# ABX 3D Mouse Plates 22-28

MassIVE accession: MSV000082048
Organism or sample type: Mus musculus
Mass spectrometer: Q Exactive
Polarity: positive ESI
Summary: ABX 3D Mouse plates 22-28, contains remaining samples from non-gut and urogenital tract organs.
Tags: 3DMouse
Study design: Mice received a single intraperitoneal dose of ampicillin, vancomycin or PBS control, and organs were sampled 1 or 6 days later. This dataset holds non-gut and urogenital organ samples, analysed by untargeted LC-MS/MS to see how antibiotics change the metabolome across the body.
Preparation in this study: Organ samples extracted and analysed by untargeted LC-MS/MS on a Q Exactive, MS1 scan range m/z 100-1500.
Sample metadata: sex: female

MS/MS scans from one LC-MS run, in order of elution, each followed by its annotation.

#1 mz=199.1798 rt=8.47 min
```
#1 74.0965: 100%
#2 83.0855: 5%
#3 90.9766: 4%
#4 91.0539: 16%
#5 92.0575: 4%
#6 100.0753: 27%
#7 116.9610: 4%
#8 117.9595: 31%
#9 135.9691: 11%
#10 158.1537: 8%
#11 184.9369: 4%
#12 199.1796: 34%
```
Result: Likely formula C11H22N2O ([M+H]+, ion C11H23N2O+). Likely class: Organic carbonic acids and derivatives. Estimated probability 0.95.
Peaks: m/z 199.1796 C11H23N2O+ (precursor) | m/z 158.1537 C9H20NO+ (loss of C2H3N) | m/z 100.0753 C5H10NO+ (loss of C6H13N) | m/z 91.0539 C7H7+ | m/z 83.0855 C6H11+ | m/z 74.0965 C4H12N+
Chance of each structure for C11H22N2O [M+H]+: 0.38 3-cyclohexyl-1,1-diethylurea, CCN(CC)C(=O)NC1CCCCC1 | 0.62 something else

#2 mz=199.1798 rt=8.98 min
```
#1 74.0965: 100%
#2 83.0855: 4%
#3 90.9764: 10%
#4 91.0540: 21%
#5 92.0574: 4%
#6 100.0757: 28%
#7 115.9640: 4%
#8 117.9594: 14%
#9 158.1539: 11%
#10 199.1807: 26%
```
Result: Likely formula C11H22N2O ([M+H]+, ion C11H23N2O+). Estimated probability 0.94.
Peaks: m/z 199.1807 C11H23N2O+ (precursor) | m/z 158.1539 C9H20NO+ (loss of C2H3N) | m/z 100.0757 C5H10NO+ (loss of C6H13N) | m/z 91.0540 C7H7+ | m/z 74.0965 C4H12N+
Chance of each structure for C11H22N2O [M+H]+: 0.38 3-cyclohexyl-1,1-diethylurea, CCN(CC)C(=O)NC1CCCCC1 | 0.62 something else

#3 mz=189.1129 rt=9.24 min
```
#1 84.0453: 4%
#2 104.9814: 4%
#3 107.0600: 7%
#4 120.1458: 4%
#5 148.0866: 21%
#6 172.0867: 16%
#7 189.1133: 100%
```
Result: Composition C10H13N4+; not identified further. Estimated probability 1.00.
Peaks: m/z 189.1133 C10H13N4+ (precursor) | m/z 172.0867 C10H10N3+ (loss of NH3) | m/z 148.0866 C8H10N3+ (loss of C2H3N) | m/z 107.0600 C6H7N2+ (loss of C4H6N2)

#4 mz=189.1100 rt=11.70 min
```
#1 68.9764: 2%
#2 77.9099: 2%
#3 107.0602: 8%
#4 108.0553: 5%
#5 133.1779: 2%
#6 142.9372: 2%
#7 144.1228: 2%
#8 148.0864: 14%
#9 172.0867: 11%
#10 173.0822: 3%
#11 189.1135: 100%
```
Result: Composition C10H13N4+; not identified further. Estimated probability 0.91.
Peaks: m/z 189.1135 C10H13N4+ (precursor) | m/z 173.0822 C9H9N4+ (loss of CH4) | m/z 172.0867 C10H10N3+ (loss of NH3) | m/z 148.0864 C8H10N3+ (loss of C2H3N) | m/z 108.0553 C5H6N3+ (loss of C5H7N) | m/z 107.0602 C6H7N2+ (loss of C4H6N2)
